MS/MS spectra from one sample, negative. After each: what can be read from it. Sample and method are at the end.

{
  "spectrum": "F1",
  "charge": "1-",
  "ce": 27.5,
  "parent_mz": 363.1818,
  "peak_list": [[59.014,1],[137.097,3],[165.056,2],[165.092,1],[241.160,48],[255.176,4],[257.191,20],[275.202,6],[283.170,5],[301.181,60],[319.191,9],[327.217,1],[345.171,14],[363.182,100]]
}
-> Main product ions: 301.181 C19H25O3-, 257.191 C18H25O-, 241.160 C17H21O-. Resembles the [M-H]- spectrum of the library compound (C=C1CC2(C(=O)O)CC1CCC2C1(C)CCCC2(C)C(=O)OC(O)C21, m/z 347.1864); the precursor differs by +O. 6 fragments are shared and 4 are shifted. Likely C20H28O6, observed as [M-H]-. Likely change: an extra oxygen (hydroxylated or oxidized form). The formula is firmer than the structure.

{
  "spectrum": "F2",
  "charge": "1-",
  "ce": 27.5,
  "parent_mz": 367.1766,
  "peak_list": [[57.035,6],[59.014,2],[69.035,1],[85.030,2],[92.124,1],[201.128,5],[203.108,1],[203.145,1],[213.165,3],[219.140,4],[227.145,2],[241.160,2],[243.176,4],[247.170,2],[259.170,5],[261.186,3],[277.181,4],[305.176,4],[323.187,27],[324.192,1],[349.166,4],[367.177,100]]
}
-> Fragments: 323.187 C18H27O5-, 259.170 C17H23O2-, 57.035 C3H5O-. Ion C19H27O7-, likely [M-H]- of C19H28O7; structure open.

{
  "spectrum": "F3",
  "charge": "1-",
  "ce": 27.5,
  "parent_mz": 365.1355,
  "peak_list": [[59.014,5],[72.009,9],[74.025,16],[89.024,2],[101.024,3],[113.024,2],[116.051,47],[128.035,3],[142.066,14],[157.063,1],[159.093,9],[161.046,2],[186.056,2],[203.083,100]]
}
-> Peaks explained: 203.083 C11H11N2O2-, 159.093 C10H11N2-, 142.066 C10H8N-, 116.051 C8H6N-, 74.025 C2H4NO2-, 72.009 C2H2NO2-. Ion C17H21N2O7-, likely [M-H]- of C17H22N2O7; structure open. Likely class: Carboxylic acids and derivatives.
Candidates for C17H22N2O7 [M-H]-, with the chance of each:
1-beta-D-Glucopyranosyl-L-tryptophan, NC(Cc1cn(C2OC(CO)C(O)C(O)C2O)c2ccccc12)C(=O)O 7%
N-(1-Deoxy-1-fructosyl)tryptophan, O=C(O)C(Cc1c[nH]c2ccccc12)NCC1(O)OC(CO)C(O)C1O 5%
NC(Cc1c[nH]c2ccccc12)C(=O)OCC1OC(O)C(O)C(O)C1O 5%
NC(Cc1c[nH]c2ccccc12)C(=O)OCC1OC(O)(CO)C(O)C1O 3%
NC(Cc1c[nH]c2ccccc12)C(=O)OC1C(O)OC(CO)C(O)C1O 3%
none of these 77%

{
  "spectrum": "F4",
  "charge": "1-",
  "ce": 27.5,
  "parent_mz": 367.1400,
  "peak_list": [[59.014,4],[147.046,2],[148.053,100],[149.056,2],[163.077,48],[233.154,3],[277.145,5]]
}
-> Fragments: 277.145 C16H21O4-, 163.077 C10H11O2-. Ion C18H23O8-, likely [M-H]- of C18H24O8; structure open.

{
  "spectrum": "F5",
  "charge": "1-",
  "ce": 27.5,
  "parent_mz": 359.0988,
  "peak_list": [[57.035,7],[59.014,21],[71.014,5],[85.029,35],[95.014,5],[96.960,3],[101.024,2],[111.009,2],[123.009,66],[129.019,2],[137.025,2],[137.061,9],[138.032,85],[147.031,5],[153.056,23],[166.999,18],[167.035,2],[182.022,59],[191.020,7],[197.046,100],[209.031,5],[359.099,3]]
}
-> Assigned ions: 197.046 C9H9O5-, 85.029 C4H5O2-. Ion C15H19O10-, likely [M-H]- of C15H20O10; structure open. Likely class: Tannins.

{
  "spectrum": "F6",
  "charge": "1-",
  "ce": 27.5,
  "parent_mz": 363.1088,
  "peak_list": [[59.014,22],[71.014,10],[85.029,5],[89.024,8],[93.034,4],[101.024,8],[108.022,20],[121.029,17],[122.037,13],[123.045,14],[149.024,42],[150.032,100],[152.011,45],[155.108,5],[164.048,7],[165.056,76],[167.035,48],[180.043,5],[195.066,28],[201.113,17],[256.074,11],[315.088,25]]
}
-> Fragment formulas: 167.035 C8H7O4-, 165.056 C9H9O3-, 149.024 C8H5O3-. The ion is C18H19O8-. Likely class: Benzene and substituted derivatives.

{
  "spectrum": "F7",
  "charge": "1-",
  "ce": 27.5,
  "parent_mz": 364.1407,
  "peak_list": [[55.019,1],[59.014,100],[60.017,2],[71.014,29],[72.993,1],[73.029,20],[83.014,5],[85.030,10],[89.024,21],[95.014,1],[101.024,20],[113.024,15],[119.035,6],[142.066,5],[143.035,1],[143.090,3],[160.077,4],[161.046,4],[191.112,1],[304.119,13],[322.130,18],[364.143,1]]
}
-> Fragment formulas: 89.024 C3H5O3-, 73.029 C3H5O2-, 71.014 C3H3O2-, 59.014 C2H3O2-. The ion is C18H22NO7-. Likely class: Indoles and derivatives.

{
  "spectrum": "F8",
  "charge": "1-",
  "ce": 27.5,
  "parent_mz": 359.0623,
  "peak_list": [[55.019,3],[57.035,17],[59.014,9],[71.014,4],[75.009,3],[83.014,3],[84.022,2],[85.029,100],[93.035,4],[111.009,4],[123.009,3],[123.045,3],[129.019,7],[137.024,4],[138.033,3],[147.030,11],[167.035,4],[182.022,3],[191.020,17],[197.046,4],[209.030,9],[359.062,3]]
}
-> Peaks explained: 191.020 C6H7O7-, 85.029 C4H5O2-, 57.035 C3H5O-. Ion C14H15O11-, likely [M-H]- of C14H16O11; structure open. Likely class: Organooxygen compounds.
Candidates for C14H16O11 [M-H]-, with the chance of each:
COc1cc(C(=O)OC(C(=O)O)C(O)C(O)C(O)C(=O)O)ccc1O (in silico) 19%
none of these 81%

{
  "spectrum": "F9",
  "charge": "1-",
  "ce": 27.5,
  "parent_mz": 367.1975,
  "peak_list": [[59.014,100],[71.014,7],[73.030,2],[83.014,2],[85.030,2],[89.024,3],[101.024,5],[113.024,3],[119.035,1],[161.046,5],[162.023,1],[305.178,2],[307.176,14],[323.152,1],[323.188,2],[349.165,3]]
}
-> Fragments: 307.176 C14H27O7-, 161.046 C6H9O5-, 71.014 C3H3O2-, 59.014 C2H3O2-. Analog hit: 2-(hydroxymethyl)-6-(3-hydroxy-6-methylheptoxy)oxane-3,4,5-triol | CC(C)CCC(O)CCOC1OC(CO)C(O)C(O)C1O | [M+HCOO]- | delta +14.0157 | +CH2. (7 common, 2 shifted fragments) Likely C15H30O7, observed as [M+HCOO]-. Probably one more CH2 (methylated form or homolog); the site is not known.

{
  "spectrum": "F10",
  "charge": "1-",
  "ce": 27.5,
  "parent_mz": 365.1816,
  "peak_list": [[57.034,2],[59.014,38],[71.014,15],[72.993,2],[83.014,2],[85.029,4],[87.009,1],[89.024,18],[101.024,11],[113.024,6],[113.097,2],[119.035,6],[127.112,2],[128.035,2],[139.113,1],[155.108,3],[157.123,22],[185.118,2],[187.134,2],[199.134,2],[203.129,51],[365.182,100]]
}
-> Assigned ions: 203.129 C10H19O4-, 157.123 C9H17O2-, 89.024 C3H5O3-, 59.014 C2H3O2-. Ion C16H29O9-, likely [M-H]- of C16H30O9; structure open.

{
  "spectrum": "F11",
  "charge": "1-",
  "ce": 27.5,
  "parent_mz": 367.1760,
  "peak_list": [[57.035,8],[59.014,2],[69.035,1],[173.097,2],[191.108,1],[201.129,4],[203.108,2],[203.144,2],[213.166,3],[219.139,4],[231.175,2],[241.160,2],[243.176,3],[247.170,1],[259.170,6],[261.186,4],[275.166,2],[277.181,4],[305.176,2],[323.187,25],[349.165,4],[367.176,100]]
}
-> Ion C19H27O7-, likely [M-H]- of C19H28O7; structure open.

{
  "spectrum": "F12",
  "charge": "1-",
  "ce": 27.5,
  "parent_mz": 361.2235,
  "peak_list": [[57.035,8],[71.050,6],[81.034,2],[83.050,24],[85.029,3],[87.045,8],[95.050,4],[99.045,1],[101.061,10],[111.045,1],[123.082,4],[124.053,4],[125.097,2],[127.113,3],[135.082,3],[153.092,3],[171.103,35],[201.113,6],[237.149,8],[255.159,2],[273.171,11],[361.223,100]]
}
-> Assigned ions: 273.171 C14H25O5-, 171.103 C9H15O3-, 101.061 C5H9O2-, 83.050 C5H7O-. Ion C18H33O7-, likely [M-H]- of C18H34O7; structure open.

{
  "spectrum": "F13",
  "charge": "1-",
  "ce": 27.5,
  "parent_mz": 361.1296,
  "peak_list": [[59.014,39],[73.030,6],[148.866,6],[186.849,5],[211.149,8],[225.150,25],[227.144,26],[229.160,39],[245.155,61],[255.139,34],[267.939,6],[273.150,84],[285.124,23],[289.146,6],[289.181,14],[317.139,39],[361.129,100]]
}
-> Assigned ions: 317.139 C18H21O5-, 273.150 C17H21O3-, 255.139 C17H19O2-, 245.155 C16H21O2-, 229.160 C16H21O-, 59.014 C2H3O2-. Ion C19H21O7-, likely [M-H]- of C19H22O7; structure open.
Candidates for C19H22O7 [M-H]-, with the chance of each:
Gibberellin A21, C=C1CC23CC1(O)CCC2C12CCCC(C(=O)O)(C(=O)O1)C2C3C(=O)O 29%
Gibberellin A93, C=C1CC23CC1(O)CCC2C12OC(=O)C(C)(C4OC4C1O)C2C3C(=O)O 7%
CC(C(=O)O)C1OC(=O)C=C2C3(C)CCCC4(C)C(=O)OC(C43)C3OC213 (in silico) 4%
CC1(C=CC=CC(=O)O)OC(=O)C23CC=C(C(=O)O)CCC2(O)C1CC3 4%
none of these 56%

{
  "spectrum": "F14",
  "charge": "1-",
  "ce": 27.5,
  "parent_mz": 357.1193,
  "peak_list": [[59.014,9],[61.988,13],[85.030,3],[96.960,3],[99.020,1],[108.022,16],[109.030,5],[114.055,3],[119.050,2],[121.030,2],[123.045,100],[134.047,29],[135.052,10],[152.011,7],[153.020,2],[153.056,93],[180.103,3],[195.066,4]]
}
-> Main product ions: 153.056 C8H9O3-, 123.045 C7H7O2-. The ion is C16H21O9-.

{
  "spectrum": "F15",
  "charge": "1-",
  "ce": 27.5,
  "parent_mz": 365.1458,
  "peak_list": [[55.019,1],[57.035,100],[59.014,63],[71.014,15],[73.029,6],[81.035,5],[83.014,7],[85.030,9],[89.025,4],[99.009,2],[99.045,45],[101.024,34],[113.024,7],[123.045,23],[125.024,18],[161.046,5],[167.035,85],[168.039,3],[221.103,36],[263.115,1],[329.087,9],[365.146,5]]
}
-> Assigned ions: 167.035 C8H7O4-, 99.045 C5H7O2-, 59.014 C2H3O2-, 57.035 C3H5O-. The ion is C15H25O10-.

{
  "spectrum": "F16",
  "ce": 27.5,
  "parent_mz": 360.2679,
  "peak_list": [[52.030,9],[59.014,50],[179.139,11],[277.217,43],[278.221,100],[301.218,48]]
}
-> No confident match or formula.

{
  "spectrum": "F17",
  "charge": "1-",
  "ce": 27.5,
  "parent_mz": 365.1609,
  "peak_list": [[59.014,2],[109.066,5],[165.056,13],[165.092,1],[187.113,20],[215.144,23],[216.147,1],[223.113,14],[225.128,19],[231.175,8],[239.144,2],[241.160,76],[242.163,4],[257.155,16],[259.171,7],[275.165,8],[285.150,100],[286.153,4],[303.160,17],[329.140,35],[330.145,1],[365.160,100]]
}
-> Main product ions: 329.140 C19H21O5-, 285.150 C18H21O3-, 241.160 C17H21O-, 215.144 C15H19O-. The ion is C19H25O7-.

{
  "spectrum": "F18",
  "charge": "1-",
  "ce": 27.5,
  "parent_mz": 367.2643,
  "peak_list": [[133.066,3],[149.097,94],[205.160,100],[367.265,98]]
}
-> Main product ions: 205.160 C14H21O-, 149.097 C10H13O-. Ion C25H35O2-, likely [M-H]- of C25H36O2; structure open.
Candidates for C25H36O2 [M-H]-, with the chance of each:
CC(C)(C)CC(C)(C)c1ccc(O)c(Cc2cc(C(C)(C)C)ccc2O)c1 (in silico) 18%
CC(C)(C)c1cc(Cc2cccc(C(C)(C)C)c2O)c(O)c(C(C)(C)C)c1 4%
CC(C)(C)c1ccc(O)c(Cc2cc(C(C)(C)C)cc(C(C)(C)C)c2O)c1 (in silico) 3%
none of these 75%

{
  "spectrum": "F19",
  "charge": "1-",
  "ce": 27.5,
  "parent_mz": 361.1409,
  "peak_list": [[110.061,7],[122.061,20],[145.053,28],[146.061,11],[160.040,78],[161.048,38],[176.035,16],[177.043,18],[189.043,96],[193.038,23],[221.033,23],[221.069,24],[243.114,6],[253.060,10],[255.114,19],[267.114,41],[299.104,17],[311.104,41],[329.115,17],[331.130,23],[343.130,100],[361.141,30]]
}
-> Fragments: 343.130 C18H19N2O5-, 311.104 C17H15N2O4-, 267.114 C16H15N2O2-, 160.040 C9H6NO2-. Ion C18H21N2O6-, likely [M-H]- of C18H22N2O6; structure open.

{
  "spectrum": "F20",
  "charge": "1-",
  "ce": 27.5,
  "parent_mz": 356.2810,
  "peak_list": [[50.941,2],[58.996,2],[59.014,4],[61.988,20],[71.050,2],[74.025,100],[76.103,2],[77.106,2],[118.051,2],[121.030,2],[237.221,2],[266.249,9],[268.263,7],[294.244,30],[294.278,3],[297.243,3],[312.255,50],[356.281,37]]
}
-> Fragments: 312.255 C18H34NO3-, 74.025 C2H4NO2-. The ion is C20H38NO4-. Likely class: Carboxylic acids and derivatives.

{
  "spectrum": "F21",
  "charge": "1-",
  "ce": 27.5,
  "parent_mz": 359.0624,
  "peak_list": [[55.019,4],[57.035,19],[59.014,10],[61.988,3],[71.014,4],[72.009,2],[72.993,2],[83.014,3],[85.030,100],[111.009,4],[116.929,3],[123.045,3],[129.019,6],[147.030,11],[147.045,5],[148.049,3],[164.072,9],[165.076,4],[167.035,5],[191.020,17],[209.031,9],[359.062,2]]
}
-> Ion C14H15O11-, likely [M-H]- of C14H16O11; structure open. Likely class: Organooxygen compounds.
Candidates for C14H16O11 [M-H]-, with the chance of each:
COc1cc(C(=O)OC(C(=O)O)C(O)C(O)C(O)C(=O)O)ccc1O (in silico) 19%
none of these 81%

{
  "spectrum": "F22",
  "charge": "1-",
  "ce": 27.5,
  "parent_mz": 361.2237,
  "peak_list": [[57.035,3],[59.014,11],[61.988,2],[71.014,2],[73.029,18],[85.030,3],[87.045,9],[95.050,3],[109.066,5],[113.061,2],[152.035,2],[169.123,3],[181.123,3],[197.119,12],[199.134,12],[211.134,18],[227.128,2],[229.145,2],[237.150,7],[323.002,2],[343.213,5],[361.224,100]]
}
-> Fragment formulas: 211.134 C12H19O3-, 199.134 C11H19O3-, 197.119 C11H17O3-, 87.045 C4H7O2-, 73.029 C3H5O2-, 59.014 C2H3O2-. The ion is C18H33O7-.

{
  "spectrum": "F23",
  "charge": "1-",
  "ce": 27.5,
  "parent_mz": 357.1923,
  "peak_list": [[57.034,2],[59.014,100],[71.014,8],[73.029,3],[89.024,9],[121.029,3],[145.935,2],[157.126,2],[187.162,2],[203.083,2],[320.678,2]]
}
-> Ion C18H29O7-, likely [M-H]- of C18H30O7; structure open.

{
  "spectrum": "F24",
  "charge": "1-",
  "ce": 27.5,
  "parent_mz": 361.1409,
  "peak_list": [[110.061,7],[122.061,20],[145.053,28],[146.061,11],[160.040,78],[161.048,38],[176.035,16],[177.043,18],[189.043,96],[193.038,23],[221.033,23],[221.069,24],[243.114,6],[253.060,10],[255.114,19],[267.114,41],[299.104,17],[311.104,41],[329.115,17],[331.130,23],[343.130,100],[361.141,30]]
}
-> Main product ions: 343.130 C18H19N2O5-, 331.130 C17H19N2O5-, 311.104 C17H15N2O4-, 267.114 C16H15N2O2-, 160.040 C9H6NO2-, 122.061 C7H8NO-. Ion C18H21N2O6-, likely [M-H]- of C18H22N2O6; structure open.

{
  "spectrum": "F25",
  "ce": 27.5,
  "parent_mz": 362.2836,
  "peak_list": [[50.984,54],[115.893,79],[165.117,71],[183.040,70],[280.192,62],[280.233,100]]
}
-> Unknown.

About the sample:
Organism listed for the study: Glycine max
Mass spectrometer: Q Exactive
Data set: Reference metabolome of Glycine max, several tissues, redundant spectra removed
